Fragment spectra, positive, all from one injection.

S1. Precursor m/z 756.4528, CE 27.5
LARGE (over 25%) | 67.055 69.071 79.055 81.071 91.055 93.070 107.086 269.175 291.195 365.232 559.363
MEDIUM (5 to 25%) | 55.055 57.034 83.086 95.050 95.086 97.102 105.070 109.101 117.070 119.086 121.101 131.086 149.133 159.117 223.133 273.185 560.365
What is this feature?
C39H66NO13+; most likely C39H62O13 as [M+NH4]+. No structure assigned. Confidence 0.94.

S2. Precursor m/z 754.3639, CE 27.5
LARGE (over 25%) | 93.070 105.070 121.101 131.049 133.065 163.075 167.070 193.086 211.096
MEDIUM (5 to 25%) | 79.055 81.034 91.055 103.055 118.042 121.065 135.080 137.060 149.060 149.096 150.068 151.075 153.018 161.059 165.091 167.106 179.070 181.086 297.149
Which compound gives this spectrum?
Fragment formulas: 211.096 C11H15O4+, 193.086 C11H13O3+, 163.075 C10H11O2+. C37H56NO15+; most likely C37H52O15 as [M+NH4]+. No structure assigned. Confidence 0.97.

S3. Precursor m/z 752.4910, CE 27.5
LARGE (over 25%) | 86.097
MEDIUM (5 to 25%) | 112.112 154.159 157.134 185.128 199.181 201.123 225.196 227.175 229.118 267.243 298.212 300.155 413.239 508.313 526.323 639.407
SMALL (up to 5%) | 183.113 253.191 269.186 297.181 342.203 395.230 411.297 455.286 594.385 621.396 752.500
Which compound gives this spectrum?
C37H66N7O9+; most likely C37H65N7O9 as [M+H]+. No structure assigned. Likely class: Carboxylic acids and derivatives. Confidence 0.98.

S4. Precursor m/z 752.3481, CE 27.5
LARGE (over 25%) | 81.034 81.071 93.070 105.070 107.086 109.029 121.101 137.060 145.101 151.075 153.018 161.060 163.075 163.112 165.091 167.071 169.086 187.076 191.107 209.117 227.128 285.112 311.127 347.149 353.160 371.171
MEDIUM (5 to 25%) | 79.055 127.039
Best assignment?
C37H54NO15+; most likely C37H50O15 as [M+NH4]+. No structure assigned. Confidence 0.97.

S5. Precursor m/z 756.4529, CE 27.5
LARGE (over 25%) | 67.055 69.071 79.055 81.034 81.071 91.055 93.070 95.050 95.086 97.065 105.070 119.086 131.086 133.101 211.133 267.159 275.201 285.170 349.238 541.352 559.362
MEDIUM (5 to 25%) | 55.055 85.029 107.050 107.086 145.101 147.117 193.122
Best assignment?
C39H66NO13+; most likely C39H62O13 as [M+NH4]+. No structure assigned. Confidence 0.92.

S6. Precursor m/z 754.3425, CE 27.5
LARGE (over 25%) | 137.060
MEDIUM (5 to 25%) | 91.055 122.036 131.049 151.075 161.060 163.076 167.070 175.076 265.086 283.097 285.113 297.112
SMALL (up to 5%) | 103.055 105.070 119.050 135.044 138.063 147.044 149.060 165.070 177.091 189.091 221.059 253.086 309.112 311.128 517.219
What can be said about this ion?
Fragments: 297.112 C18H17O4+, 163.076 C10H11O2+, 151.075 C9H11O2+, 137.060 C8H9O2+. C40H52NO13+; most likely C40H48O13 as [M+NH4]+. No structure assigned. Confidence 0.98.

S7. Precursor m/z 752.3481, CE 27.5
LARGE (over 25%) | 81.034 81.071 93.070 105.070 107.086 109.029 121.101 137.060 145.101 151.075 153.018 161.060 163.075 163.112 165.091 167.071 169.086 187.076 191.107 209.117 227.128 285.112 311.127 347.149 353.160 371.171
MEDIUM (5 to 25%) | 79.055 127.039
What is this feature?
Fragment formulas: 347.149 C19H23O6+, 227.128 C12H19O4+. C37H54NO15+; most likely C37H50O15 as [M+NH4]+. No structure assigned. Confidence 0.97.

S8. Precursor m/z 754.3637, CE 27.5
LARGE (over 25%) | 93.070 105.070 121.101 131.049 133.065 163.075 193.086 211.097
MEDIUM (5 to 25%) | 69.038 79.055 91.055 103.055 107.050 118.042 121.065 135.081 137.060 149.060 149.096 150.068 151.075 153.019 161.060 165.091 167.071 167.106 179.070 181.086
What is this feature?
Peaks explained: 211.097 C11H15O4+, 193.086 C11H13O3+, 131.049 C9H7O+. C37H56NO15+; most likely C37H52O15 as [M+NH4]+. No structure assigned. Confidence 0.97.

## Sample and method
Organism listed for the study: Callistemon rigidus
Mass spectrometer: Q Exactive
Project: Reference metabolome of Callistemon rigidus, several tissues, redundant spectra removed
